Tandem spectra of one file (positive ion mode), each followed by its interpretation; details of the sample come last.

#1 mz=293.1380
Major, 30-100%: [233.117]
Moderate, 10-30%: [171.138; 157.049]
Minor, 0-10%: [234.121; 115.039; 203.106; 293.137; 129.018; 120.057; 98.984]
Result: Best ion formula, uncertain: C16H21O5+. Observed at 631 s.
Fragment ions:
  115.039: C5H7O3+ (C11H14O2 lost)
  157.049: C7H9O4+ (C9H12O lost)
  233.117: C14H17O3+ (C2H4O2 lost)
  293.137: C16H21O5+ precursor

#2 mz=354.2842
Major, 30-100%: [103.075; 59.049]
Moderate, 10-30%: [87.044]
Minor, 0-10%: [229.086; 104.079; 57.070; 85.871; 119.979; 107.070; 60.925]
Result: C17H40NO6+; most likely C17H36O6 as [M+NH4]+. No structure assigned. Observed at 635 s.
Fragment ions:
  59.049: C3H7O+
  87.044: C4H7O2+
  103.075: C5H11O2+
Chance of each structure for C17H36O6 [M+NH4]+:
  0.42 CCCCOCCOCCOCOCCOCCOCCCC
  0.58 something else

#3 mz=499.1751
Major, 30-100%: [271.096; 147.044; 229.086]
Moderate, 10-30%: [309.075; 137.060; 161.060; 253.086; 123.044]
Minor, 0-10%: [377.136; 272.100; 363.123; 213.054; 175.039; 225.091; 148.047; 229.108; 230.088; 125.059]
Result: Ion formula C30H27O7+; adduct and structure open. Observed at 637 s.
Fragment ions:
  123.044: C7H7O2+
  137.060: C8H9O2+
  147.044: C9H7O2+
  161.060: C10H9O2+
  175.039: C10H7O3+
  213.054: C13H9O3+
  229.086: C14H13O3+
  253.086: C16H13O3+
  271.096: C16H15O4+
  309.075: C18H13O5+ (C12H14O2 lost)
  363.123: C22H19O5+ (C8H8O2 lost)
  377.136: C23H21O5+ (C7H6O2 lost)

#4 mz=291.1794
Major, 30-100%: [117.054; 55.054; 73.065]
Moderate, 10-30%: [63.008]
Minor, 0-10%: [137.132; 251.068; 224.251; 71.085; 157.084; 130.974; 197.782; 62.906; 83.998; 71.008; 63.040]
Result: C14H27O6+; most likely C14H26O6 as [M+H]+. No structure assigned. Observed at 660 s.
Fragment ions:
  55.054: C4H7+
  63.008: CH3O3+
  73.065: C4H9O+
  117.054: C5H9O3+ (C9H18O3 lost)
  137.132: C10H17+ (C4H10O6 lost)
Chance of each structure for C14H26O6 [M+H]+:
  0.08 CC(OC(=O)OC(C)(C)C)C(C)OC(=O)OC(C)(C)C
  0.04 CC(C)COC(=O)OC(C)C(C)OC(=O)OCC(C)C
  0.04 butan-2-yl 3-butan-2-yloxycarbonyloxybutan-2-yl carbonate, CCC(C)OC(=O)OC(C)C(C)OC(=O)OC(C)CC
  0.84 something else

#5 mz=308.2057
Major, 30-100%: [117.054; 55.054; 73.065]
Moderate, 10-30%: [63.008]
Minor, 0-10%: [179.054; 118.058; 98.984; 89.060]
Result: C14H30NO6+; most likely C14H26O6 as [M+NH4]+. No structure assigned. Observed at 660 s.
Fragment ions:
  55.054: C4H7+
  63.008: CH3O3+
  73.065: C4H9O+
  117.054: C5H9O3+ (C9H21NO3 lost)
  179.054: C6H11O6+ (C8H19N lost)
Chance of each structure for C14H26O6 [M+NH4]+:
  0.11 CC(OC(=O)OC(C)(C)C)C(C)OC(=O)OC(C)(C)C
  0.08 CC(C)(C)OC(=O)OCCCCOC(=O)OC(C)(C)C (in silico)
  0.04 butan-2-yl 3-butan-2-yloxycarbonyloxybutan-2-yl carbonate, CCC(C)OC(=O)OC(C)C(C)OC(=O)OC(C)CC
  0.77 something else

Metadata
Listed for the study as a whole: Aspergillaceae sp., Meruliaceae sp.
Mass spectrometer: Q Exactive Plus
Run details: method: reverse phase LC-MS/MS, Q Exactive Plus; extract: ethanol swab extract; material: surface swab of wetted wood coupon (microbial growth)
Dataset: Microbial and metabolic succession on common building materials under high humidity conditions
Keywords: metabolomics, built environment, wood
MassIVE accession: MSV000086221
